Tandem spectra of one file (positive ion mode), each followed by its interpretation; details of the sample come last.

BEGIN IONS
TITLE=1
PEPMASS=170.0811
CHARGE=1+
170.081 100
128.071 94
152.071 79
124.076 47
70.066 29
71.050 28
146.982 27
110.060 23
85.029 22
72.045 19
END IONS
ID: Ion formula C8H12NO3+; adduct and structure open. RT 365 s.
Peak assignments: 70.066 C4H8N+ | 71.050 C4H7O+ (C4H5NO2 lost) | 72.045 C3H6NO+ (C5H6O2 lost) | 85.029 C4H5O2+ (C4H7NO lost) | 110.060 C6H8NO+ (C2H4O2 lost) | 124.076 C7H10NO+ (CH2O2 lost) | 128.071 C6H10NO2+ (C2H2O lost) | 152.071 C8H10NO2+ (H2O lost) | 170.081 C8H12NO3+ precursor

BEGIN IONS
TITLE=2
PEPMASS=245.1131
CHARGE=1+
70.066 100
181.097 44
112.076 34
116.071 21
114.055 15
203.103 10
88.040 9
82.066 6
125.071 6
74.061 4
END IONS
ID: Likely formula C10H16N2O5 ([M+H]+, ion C10H17N2O5+). Class: Carboxylic acids and derivatives. RT 357 s.
Possible structures for C10H16N2O5 [M+H]+ (probability): CC(=O)N1CCCC1C(=O)NC(CO)C(=O)O (in silico), p=0.09 | Prolylglutamic acid, O=C(O)CCC(NC(=O)C1CCCN1)C(=O)O, p=0.03 | not listed, p=0.88
Peak assignments: 70.066 C4H8N+ | 74.061 C3H8NO+ | 82.066 C5H8N+ | 88.040 C3H6NO2+ | 112.076 C6H10NO+ | 114.055 C5H8NO2+ | 116.071 C5H10NO2+ | 125.071 C6H9N2O+ | 181.097 C9H13N2O2+ (CH2O2 + H2O lost) | 203.103 C8H15N2O4+ (C2H2O lost)

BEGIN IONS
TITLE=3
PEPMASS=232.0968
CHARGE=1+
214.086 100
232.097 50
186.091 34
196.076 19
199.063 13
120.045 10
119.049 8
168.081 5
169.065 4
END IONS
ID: Likely formula C13H13NO3 ([M+H]+, ion C13H14NO3+). RT 353 s.
Peak assignments: 119.049 C8H7O+ | 120.045 C7H6NO+ | 168.081 C12H10N+ (CH2O2 + H2O lost) | 169.065 C12H9O+ (CH5NO2 lost) | 186.091 C12H12NO+ (CH2O2 lost) | 196.076 C13H10NO+ (2 H2O lost) | 199.063 C12H9NO2+• | 214.086 C13H12NO2+ (H2O lost) | 232.097 C13H14NO3+ precursor

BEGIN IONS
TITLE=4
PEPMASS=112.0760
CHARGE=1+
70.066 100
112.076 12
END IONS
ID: Ion formula C6H10NO+; adduct and structure open. RT 346 s.
Peak assignments: 70.066 C4H8N+ (C2H2O lost) | 112.076 C6H10NO+ precursor

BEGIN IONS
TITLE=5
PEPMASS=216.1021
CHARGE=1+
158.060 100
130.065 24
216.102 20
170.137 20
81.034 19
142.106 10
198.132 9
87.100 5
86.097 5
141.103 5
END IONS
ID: Ion formula C13H14NO2+; adduct and structure open. RT 404 s.
Peak assignments: 81.034 C5H5O+ | 130.065 C9H8N+ (C4H6O2 lost) | 158.060 C10H8NO+ (C3H6O lost) | 216.102 C13H14NO2+ precursor

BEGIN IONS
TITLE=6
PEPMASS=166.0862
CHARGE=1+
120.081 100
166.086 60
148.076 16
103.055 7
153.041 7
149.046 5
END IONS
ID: Ion formula C9H12NO2+; adduct and structure open. RT 360 s.
Peak assignments: 103.055 C8H7+ (CH5NO2 lost) | 120.081 C8H10N+ (CH2O2 lost) | 148.076 C9H10NO+ (H2O lost) | 166.086 C9H12NO2+ precursor

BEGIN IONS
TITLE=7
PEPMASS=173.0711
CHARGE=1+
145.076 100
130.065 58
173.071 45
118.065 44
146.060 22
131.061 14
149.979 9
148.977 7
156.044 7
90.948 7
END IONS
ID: Ion formula C10H9N2O+; adduct and structure open. RT 424 s.
Peak assignments: 118.065 C8H8N+ (C2HNO lost) | 130.065 C9H8N+ (HNCO lost) | 131.061 C8H7N2+ (C2H2O lost) | 145.076 C9H9N2+ (CO lost) | 146.060 C9H8NO+ (HCN lost) | 156.044 C10H6NO+ (NH3 lost) | 173.071 C10H9N2O+ precursor

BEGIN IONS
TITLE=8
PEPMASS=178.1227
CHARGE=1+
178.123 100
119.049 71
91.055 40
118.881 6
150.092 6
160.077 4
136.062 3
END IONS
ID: Ion formula C11H16NO+; adduct and structure open. RT 431 s.
Peak assignments: 91.055 C7H7+ (C4H9NO lost) | 119.049 C8H7O+ (C3H9N lost) | 150.092 C9H12NO+ (C2H4 lost) | 178.123 C11H16NO+ precursor

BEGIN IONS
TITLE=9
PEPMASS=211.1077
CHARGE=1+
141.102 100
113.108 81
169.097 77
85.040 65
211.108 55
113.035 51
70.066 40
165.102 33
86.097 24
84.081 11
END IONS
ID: Ion formula C10H15N2O3+; adduct and structure open. Class: Carboxylic acids and derivatives. RT 425 s.
Peak assignments: 70.066 C4H8N+ | 84.081 C5H10N+ | 85.040 C3H5N2O+ | 86.097 C5H12N+ | 113.035 C4H5N2O2+ (C6H10O lost) | 113.108 C6H13N2+ (C4H2O3 lost) | 141.102 C7H13N2O+ (C3H2O2 lost) | 165.102 C9H13N2O+ (CH2O2 lost) | 169.097 C8H13N2O2+ (C2H2O lost) | 211.108 C10H15N2O3+ precursor

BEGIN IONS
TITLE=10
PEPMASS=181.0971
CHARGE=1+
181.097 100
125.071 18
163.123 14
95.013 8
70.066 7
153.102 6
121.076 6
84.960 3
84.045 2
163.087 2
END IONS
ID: Ion formula C9H13N2O2+; adduct and structure open. RT 355 s.
Peak assignments: 70.066 C4H8N+ | 84.045 C4H6NO+ (C5H7NO lost) | 95.013 C5H3O2+ (C4H10N2 lost) | 121.076 C7H9N2+ (C2H4O2 lost) | 125.071 C6H9N2O+ (C3H4O lost) | 153.102 C8H13N2O+ (CO lost) | 163.087 C9H11N2O+ (H2O lost) | 181.097 C9H13N2O2+ precursor

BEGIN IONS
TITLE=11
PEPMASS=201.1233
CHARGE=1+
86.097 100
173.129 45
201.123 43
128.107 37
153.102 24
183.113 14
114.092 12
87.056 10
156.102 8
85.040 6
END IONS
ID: Ion formula C9H17N2O3+; adduct and structure open. Class: Carboxylic acids and derivatives. RT 362 s.
Peak assignments: 85.040 C3H5N2O+ | 86.097 C5H12N+ | 87.056 C3H7N2O+ | 114.092 C6H12NO+ (C3H5NO2 lost) | 128.107 C7H14NO+ (C2H3NO2 lost) | 153.102 C8H13N2O+ (CH4O2 lost) | 156.102 C8H14NO2+ (CH3NO lost) | 173.129 C8H17N2O2+ (CO lost) | 183.113 C9H15N2O2+ (H2O lost) | 201.123 C9H17N2O3+ precursor

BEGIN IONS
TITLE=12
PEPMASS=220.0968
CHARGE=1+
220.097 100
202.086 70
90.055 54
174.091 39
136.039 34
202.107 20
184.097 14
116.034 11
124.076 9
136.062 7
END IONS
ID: Ion formula C12H14NO3+; adduct and structure open. RT 410 s.
Peak assignments: 90.055 C3H8NO2+ | 116.034 C4H6NO3+ | 124.076 C7H10NO+ (C5H4O2 lost) | 136.039 C7H6NO2+ (C5H8O lost) | 174.091 C11H12NO+ (CH2O2 lost) | 202.086 C12H12NO2+ (H2O lost) | 220.097 C12H14NO3+ precursor

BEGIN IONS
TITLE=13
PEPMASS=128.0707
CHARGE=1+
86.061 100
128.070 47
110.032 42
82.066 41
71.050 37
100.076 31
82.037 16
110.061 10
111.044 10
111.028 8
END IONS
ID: Ion formula C6H10NO2+; adduct and structure open. RT 347 s.
Peak assignments: 71.050 C4H7O+ (C2H3NO lost) | 82.066 C5H8N+ (CH2O2 lost) | 86.061 C4H8NO+ (C2H2O lost) | 100.076 C5H10NO+ (CO lost) | 110.061 C6H8NO+ (H2O lost) | 111.044 C6H7O2+ (NH3 lost) | 128.070 C6H10NO2+ precursor

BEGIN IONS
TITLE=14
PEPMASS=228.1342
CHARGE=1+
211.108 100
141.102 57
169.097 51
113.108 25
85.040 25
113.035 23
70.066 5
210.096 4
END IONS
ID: Likely formula C10H17N3O3 ([M+H]+, ion C10H18N3O3+). Class: Carboxylic acids and derivatives. RT 431 s.
Possible structures for C10H17N3O3 [M+H]+ (probability): Cordycedipeptide A, CCC(C)C1NC(=O)C(CC(N)=O)NC1=O, p=0.39 | CC(C)CC1NC(=O)C(CC(N)=O)NC1=O, p=0.20 | not listed, p=0.41
Peak assignments: 70.066 C4H8N+ | 85.040 C3H5N2O+ | 113.035 C4H5N2O2+ | 113.108 C6H13N2+ | 141.102 C7H13N2O+ (C3H5NO2 lost) | 169.097 C8H13N2O2+ (C2H5NO lost) | 211.108 C10H15N2O3+ (NH3 lost)

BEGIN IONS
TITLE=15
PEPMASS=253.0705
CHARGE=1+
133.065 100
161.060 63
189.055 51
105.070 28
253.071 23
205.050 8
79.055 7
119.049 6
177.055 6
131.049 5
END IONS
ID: Likely formula C12H12O6 ([M+H]+, ion C12H13O6+). RT 370 s.
Peak assignments: 79.055 C6H7+ | 105.070 C8H9+ | 119.049 C8H7O+ | 131.049 C9H7O+ | 133.065 C9H9O+ | 161.060 C10H9O2+ (C2H4O4 lost) | 177.055 C10H9O3+ (C2H4O3 lost) | 189.055 C11H9O3+ (CH2O2 + H2O lost) | 205.050 C11H9O4+ (CH4O2 lost) | 253.071 C12H13O6+ precursor

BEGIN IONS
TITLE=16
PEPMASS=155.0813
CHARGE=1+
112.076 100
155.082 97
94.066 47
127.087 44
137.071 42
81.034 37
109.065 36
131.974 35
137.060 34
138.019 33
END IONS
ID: Likely formula C7H10N2O2 ([M+H]+, ion C7H11N2O2+). RT 361 s.
Peak assignments: 81.034 C5H5O+ (C2H6N2O lost) | 94.066 C6H8N+ (CH3NO2 lost) | 112.076 C6H10NO+ (HNCO lost) | 127.087 C6H11N2O+ (CO lost) | 137.071 C7H9N2O+ (H2O lost) | 155.082 C7H11N2O2+ precursor

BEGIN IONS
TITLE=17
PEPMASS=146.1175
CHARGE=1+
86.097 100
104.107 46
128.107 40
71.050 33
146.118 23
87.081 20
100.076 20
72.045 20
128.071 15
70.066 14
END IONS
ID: Ion formula C7H16NO2+; adduct and structure open. RT 363 s.
Peak assignments: 70.066 C4H8N+ (C3H8O2 lost) | 71.050 C4H7O+ (C3H9NO lost) | 72.045 C3H6NO+ (C4H10O lost) | 86.097 C5H12N+ (C2H4O2 lost) | 87.081 C5H11O+ (C2H5NO lost) | 100.076 C5H10NO+ (C2H6O lost) | 104.107 C5H14NO+ (C2H2O lost) | 128.107 C7H14NO+ (H2O lost) | 146.118 C7H16NO2+ precursor

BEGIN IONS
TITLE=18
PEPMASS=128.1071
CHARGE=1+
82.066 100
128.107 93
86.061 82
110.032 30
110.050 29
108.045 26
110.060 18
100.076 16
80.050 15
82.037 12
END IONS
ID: Ion formula C7H14NO+; adduct and structure open. RT 406 s.
Peak assignments: 80.050 C5H6N+ (C2H8O lost) | 82.066 C5H8N+ (C2H6O lost) | 86.061 C4H8NO+ (C3H6 lost) | 100.076 C5H10NO+ (C2H4 lost) | 128.107 C7H14NO+ precursor

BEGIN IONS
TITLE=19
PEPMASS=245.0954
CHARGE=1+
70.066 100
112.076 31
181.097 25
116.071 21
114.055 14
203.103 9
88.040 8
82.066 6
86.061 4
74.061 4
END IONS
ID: Tentative composition C10H17N2O3S+. Class: Carboxylic acids and derivatives. RT 363 s.
Possible structures for C10H16N2O3S [M+H]+ (probability): Cyclo(L-Pro-OMet), C[S+]([O-])CCC1NC(=O)C2CCCN2C1=O, p=0.10 | not listed, p=0.90
Peak assignments: 70.066 C4H8N+ | 74.061 C3H8NO+ | 82.066 C5H8N+ | 86.061 C4H8NO+ | 88.040 C3H6NO2+ | 112.076 C6H10NO+ | 114.055 C5H8NO2+ | 116.071 C5H10NO2+ | 181.097 C9H13N2O2+ (CH4OS lost)

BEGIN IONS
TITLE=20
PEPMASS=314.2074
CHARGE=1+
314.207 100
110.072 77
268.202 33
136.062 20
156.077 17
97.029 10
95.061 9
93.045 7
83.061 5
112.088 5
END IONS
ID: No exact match. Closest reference: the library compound, CCCCCC(CC)NC(Cc1cnc[nH]1)C(=O)O ([M+H]+ 268.2020), shifted by +46.0055 (+CH2O2). So [M+H]+ of C15H27N3O4. Treat the relationship as a lead only. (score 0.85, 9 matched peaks). RT 402 s.
Peak assignments: 83.061 C4H7N2+ | 93.045 C5H5N2+ | 95.061 C5H7N2+ | 110.072 C5H8N3+ | 112.088 C5H10N3+ | 156.077 C6H10N3O2+ | 268.202 C14H26N3O2+ (CH2O2 lost) | 314.207 C15H28N3O4+ precursor

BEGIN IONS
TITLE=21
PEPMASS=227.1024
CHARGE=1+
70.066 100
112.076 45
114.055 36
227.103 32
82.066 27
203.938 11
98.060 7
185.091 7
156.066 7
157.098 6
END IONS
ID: Ion formula C10H15N2O4+; adduct and structure open. Class: Carboxylic acids and derivatives. RT 365 s.
Peak assignments: 70.066 C4H8N+ | 82.066 C5H8N+ | 98.060 C5H8NO+ | 112.076 C6H10NO+ | 114.055 C5H8NO2+ | 156.066 C7H10NO3+ (C3H5NO lost) | 157.098 C7H13N2O2+ (C3H2O2 lost) | 185.091 C8H13N2O3+ (C2H2O lost) | 227.103 C10H15N2O4+ precursor

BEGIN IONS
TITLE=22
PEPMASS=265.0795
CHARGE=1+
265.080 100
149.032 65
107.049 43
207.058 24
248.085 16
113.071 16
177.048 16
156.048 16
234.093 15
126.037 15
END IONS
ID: Likely formula C10H14N2O5 ([M+Na]+, ion C10H14N2NaO5+). RT 375 s.
Possible structures for C10H14N2O5 [M+Na]+ (probability): Thymidine, Cc1cn(C2CC(O)C(CO)O2)c(=O)[nH]c1=O, p=0.13 | not listed, p=0.87
Peak assignments: 107.049 C7H7O+ | 113.071 C5H9N2O+ | 149.032 C5H6N2NaO2+ | 177.048 C3H10N2NaO5+ (C7H4 lost) | 265.080 C10H14N2NaO5+ precursor

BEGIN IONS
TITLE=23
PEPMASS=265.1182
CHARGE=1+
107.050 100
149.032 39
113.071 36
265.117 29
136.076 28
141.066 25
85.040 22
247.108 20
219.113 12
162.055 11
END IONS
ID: Likely formula C13H16N2O4 ([M+H]+, ion C13H17N2O4+). Class: Carboxylic acids and derivatives. RT 353 s.
Possible structures for C13H16N2O4 [M+H]+ (probability): CC(O)C1NC(=O)C(Cc2ccc(O)cc2)NC1=O, p=0.43 | not listed, p=0.57
Peak assignments: 85.040 C3H5N2O+ | 107.050 C7H7O+ | 113.071 C5H9N2O+ | 136.076 C8H10NO+ | 141.066 C6H9N2O2+ | 162.055 C9H8NO2+ | 219.113 C12H15N2O2+ (CH2O2 lost) | 247.108 C13H15N2O3+ (H2O lost) | 265.117 C13H17N2O4+ precursor

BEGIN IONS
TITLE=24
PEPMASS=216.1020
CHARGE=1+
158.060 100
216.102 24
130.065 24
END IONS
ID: Likely formula C13H13NO2 ([M+H]+, ion C13H14NO2+). RT 429 s.
Peak assignments: 130.065 C9H8N+ (C4H6O2 lost) | 158.060 C10H8NO+ (C3H6O lost) | 216.102 C13H14NO2+ precursor

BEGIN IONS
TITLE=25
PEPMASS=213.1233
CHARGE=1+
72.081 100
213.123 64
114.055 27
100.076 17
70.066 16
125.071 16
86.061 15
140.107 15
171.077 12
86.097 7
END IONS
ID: Likely formula C10H16N2O3 ([M+H]+, ion C10H17N2O3+). Class: Carboxylic acids and derivatives. RT 360 s.
Possible structures for C10H16N2O3 [M+H]+ (probability): CC(C)C1NC(=O)C2C(O)CCN2C1=O, p=0.17 | staphyloamide B, CC(C)C1NC(=O)C2(O)CCCN2C1=O, p=0.11 | CC(C)C1NC(=O)C2CC(O)CN2C1=O, p=0.10 | not listed, p=0.62
Peak assignments: 70.066 C4H8N+ | 72.081 C4H10N+ | 86.061 C4H8NO+ | 86.097 C5H12N+ | 100.076 C5H10NO+ | 114.055 C5H8NO2+ (C5H9NO lost) | 125.071 C6H9N2O+ (C4H8O2 lost) | 140.107 C8H14NO+ (C2H3NO2 lost) | 171.077 C7H11N2O3+ (C3H6 lost) | 213.123 C10H17N2O3+ precursor

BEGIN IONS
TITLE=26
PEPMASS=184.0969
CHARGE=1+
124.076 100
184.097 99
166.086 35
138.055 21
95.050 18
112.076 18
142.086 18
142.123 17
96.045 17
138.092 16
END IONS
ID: Ion formula C9H14NO3+; adduct and structure open. Possibly formed in the source. RT 398 s.
Peak assignments: 95.050 C6H7O+ (C3H7NO2 lost) | 96.045 C5H6NO+ (C4H8O2 lost) | 112.076 C6H10NO+ (C3H4O2 lost) | 124.076 C7H10NO+ (C2H4O2 lost) | 138.055 C7H8NO2+ (C2H6O lost) | 138.092 C8H12NO+ (CH2O2 lost) | 142.086 C7H12NO2+ (C2H2O lost) | 166.086 C9H12NO2+ (H2O lost) | 184.097 C9H14NO3+ precursor

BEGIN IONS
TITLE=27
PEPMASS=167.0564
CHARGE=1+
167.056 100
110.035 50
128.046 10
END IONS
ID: Likely formula C6H6N4O2 ([M+H]+, ion C6H7N4O2+). Class: Imidazopyrimidines. RT 386 s.
Possible structures for C6H6N4O2 [M+H]+ (probability): 1-Methylxanthine, Cn1c(=O)[nH]c2nc[nH]c2c1=O, p=0.46 | 3-imino-5-methylpyrrolo[3,4-c]pyrazole-4,6-diol, Cn1c(O)c2c(c1O)C(=N)N=N2, p=0.07 | 2-methoxy-1,7-dihydropurin-6-one, COc1nc2nc[nH]c2c(=O)[nH]1, p=0.04 | not listed, p=0.43
Peak assignments: 110.035 C4H4N3O+ (C2H3NO lost) | 128.046 C4H6N3O2+ (C2HN lost) | 167.056 C6H7N4O2+ precursor

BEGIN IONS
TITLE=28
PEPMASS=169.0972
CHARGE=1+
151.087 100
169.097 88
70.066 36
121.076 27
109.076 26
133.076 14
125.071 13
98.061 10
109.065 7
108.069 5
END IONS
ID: Likely formula C8H12N2O2 ([M+H]+, ion C8H13N2O2+). RT 393 s.
Possible structures for C8H12N2O2 [M+H]+ (probability): Cyclo(-Ala-Pro), CC1N=C(O)C2CCCN2C1=O, p=0.54 | N-ethenyl-N-[2-[ethenyl(formyl)amino]ethyl]formamide, C=CN(C=O)CCN(C=C)C=O, p=0.03 | 3-[2-[[(Z)-3-oxoprop-1-enyl]amino]ethylamino]prop-2-enal, O=CC=CNCCNC=CC=O, p=0.03 | not listed, p=0.40
Peak assignments: 70.066 C4H8N+ (C4H5NO2 lost) | 98.061 C5H8NO+ (C3H5NO lost) | 109.065 C7H9O+ (CH4N2O lost) | 109.076 C6H9N2+ (C2H4O2 lost) | 121.076 C7H9N2+ (CH4O2 lost) | 125.071 C6H9N2O+ (C2H4O lost) | 133.076 C8H9N2+ (2 H2O lost) | 151.087 C8H11N2O+ (H2O lost) | 169.097 C8H13N2O2+ precursor

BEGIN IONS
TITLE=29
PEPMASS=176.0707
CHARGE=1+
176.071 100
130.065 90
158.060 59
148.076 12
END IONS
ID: Likely formula C10H9NO2 ([M+H]+, ion C10H10NO2+). RT 356 s.
Peak assignments: 130.065 C9H8N+ (CH2O2 lost) | 148.076 C9H10NO+ (CO lost) | 158.060 C10H8NO+ (H2O lost) | 176.071 C10H10NO2+ precursor

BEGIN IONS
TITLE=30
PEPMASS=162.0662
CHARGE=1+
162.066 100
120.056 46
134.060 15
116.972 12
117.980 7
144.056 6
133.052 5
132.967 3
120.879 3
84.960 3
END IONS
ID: Likely formula C8H7N3O ([M+H]+, ion C8H8N3O+). RT 425 s.
Peak assignments: 120.056 C6H6N3+ (C2H2O lost) | 144.056 C8H6N3+ (H2O lost) | 162.066 C8H8N3O+ precursor

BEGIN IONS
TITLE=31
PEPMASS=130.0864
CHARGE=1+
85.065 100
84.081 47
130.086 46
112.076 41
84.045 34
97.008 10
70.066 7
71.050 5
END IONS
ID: Likely formula C6H11NO2 ([M+H]+, ion C6H12NO2+). RT 389 s.
Peak assignments: 70.066 C4H8N+ (C2H4O2 lost) | 71.050 C4H7O+ (C2H5NO lost) | 84.045 C4H6NO+ (C2H6O lost) | 84.081 C5H10N+ (CH2O2 lost) | 85.065 C5H9O+ (CH3NO lost) | 112.076 C6H10NO+ (H2O lost) | 130.086 C6H12NO2+ precursor

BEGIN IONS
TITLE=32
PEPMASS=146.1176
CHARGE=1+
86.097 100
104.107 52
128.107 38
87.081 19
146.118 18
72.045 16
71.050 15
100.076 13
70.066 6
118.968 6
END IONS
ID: Ion formula C7H16NO2+; adduct and structure open. RT 388 s.
Peak assignments: 70.066 C4H8N+ (C3H8O2 lost) | 71.050 C4H7O+ (C3H9NO lost) | 72.045 C3H6NO+ (C4H10O lost) | 86.097 C5H12N+ (C2H4O2 lost) | 87.081 C5H11O+ (C2H5NO lost) | 100.076 C5H10NO+ (C2H6O lost) | 104.107 C5H14NO+ (C2H2O lost) | 128.107 C7H14NO+ (H2O lost) | 146.118 C7H16NO2+ precursor

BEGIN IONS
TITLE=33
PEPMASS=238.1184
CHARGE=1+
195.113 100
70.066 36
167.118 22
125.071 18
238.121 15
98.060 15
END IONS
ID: Ion formula C11H16N3O3+; adduct and structure open. RT 424 s.
Peak assignments: 70.066 C4H8N+ | 98.060 C5H8NO+ | 125.071 C6H9N2O+ | 167.118 C9H15N2O+ (C2HNO2 lost) | 195.113 C10H15N2O2+ (HNCO lost) | 238.121 C11H16N3O3+ precursor

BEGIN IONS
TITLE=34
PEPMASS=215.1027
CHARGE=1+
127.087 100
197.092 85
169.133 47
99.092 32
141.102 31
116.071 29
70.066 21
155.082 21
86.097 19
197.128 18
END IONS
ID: Likely formula C9H14N2O4 ([M+H]+, ion C9H15N2O4+). Class: Carboxylic acids and derivatives. RT 426 s.
Peak assignments: 70.066 C4H8N+ | 86.097 C5H12N+ | 99.092 C5H11N2+ | 116.071 C5H10NO2+ (C4H5NO2 lost) | 127.087 C6H11N2O+ (C3H4O3 lost) | 141.102 C7H13N2O+ (C2H2O3 lost) | 155.082 C7H11N2O2+ (C2H4O2 lost) | 197.092 C9H13N2O3+ (H2O lost)

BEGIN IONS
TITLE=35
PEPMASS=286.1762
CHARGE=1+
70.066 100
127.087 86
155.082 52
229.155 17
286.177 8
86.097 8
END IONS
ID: Likely formula C13H23N3O4 ([M+H]+, ion C13H24N3O4+). RT 416 s.
Possible structures for C13H23N3O4 [M+H]+ (probability): Gly-Pro-Ile, CCC(C)C(NC(=O)C1CCCN1C(=O)CN)C(=O)O, p=0.16 | Gly-Pro-Leu, CC(C)CC(NC(=O)C1CCCN1C(=O)CN)C(=O)O, p=0.10 | not listed, p=0.74
Peak assignments: 70.066 C4H8N+ | 86.097 C5H12N+ | 127.087 C6H11N2O+ | 155.082 C7H11N2O2+ | 229.155 C11H21N2O3+ (C2H3NO lost) | 286.177 C13H24N3O4+ precursor

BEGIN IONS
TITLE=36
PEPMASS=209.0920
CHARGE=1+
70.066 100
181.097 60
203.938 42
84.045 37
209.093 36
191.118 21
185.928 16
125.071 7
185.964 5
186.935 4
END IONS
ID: Ion formula C10H13N2O3+; adduct and structure open. Class: Carboxylic acids and derivatives. RT 420 s.
Possible structures (probability): Cyclo(Pro-Glu), O=C(O)CCC1NC(=O)C2CCCN2C1=O as [M+H-H2O]+, p=0.50 | 1,7-diazatricyclo[7.3.0.03,7]dodecane-2,6,8-trione, O=C1C2CCC(=O)N2C(=O)C2CCCN12 as [M+H]+, p=0.08 | not listed, p=0.42
Peak assignments: 70.066 C4H8N+ | 84.045 C4H6NO+ | 125.071 C6H9N2O+ (C4H4O2 lost) | 181.097 C9H13N2O2+ (CO lost) | 209.093 C10H13N2O3+ precursor

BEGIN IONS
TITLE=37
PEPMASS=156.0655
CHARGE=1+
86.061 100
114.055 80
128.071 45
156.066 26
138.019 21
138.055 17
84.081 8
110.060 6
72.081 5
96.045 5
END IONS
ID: Ion formula C7H10NO3+; adduct and structure open. RT 389 s.
Possible structures for C7H11NO4 [M+H-H2O]+ (probability): Oxaceprol, CC(=O)N1CC(O)CC1C(=O)O, p=0.30 | not listed, p=0.70
Peak assignments: 72.081 C4H10N+ (C3O3 lost) | 84.081 C5H10N+ (C2O3 lost) | 86.061 C4H8NO+ (C3H2O2 lost) | 96.045 C5H6NO+ (C2H4O2 lost) | 110.060 C6H8NO+ (CH2O2 lost) | 114.055 C5H8NO2+ (C2H2O lost) | 128.071 C6H10NO2+ (CO lost) | 138.055 C7H8NO2+ (H2O lost) | 156.066 C7H10NO3+ precursor

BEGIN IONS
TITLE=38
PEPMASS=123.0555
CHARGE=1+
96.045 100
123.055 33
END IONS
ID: Likely formula C6H6N2O ([M+H]+, ion C6H7N2O+). Class: Pyridines and derivatives. RT 428 s.
Possible structures for C6H6N2O [M+H]+ (probability): Nicotinamide, NC(=O)c1cccnc1, p=0.25 | Picolinamide, NC(=O)c1ccccn1, p=0.11 | not listed, p=0.64
Peak assignments: 96.045 C5H6NO+ (HCN lost) | 123.055 C6H7N2O+ precursor

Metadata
Instrument: Q Exactive
Medium: modified maltose-yeast extract-malt extract agar
Run type: medium control
Data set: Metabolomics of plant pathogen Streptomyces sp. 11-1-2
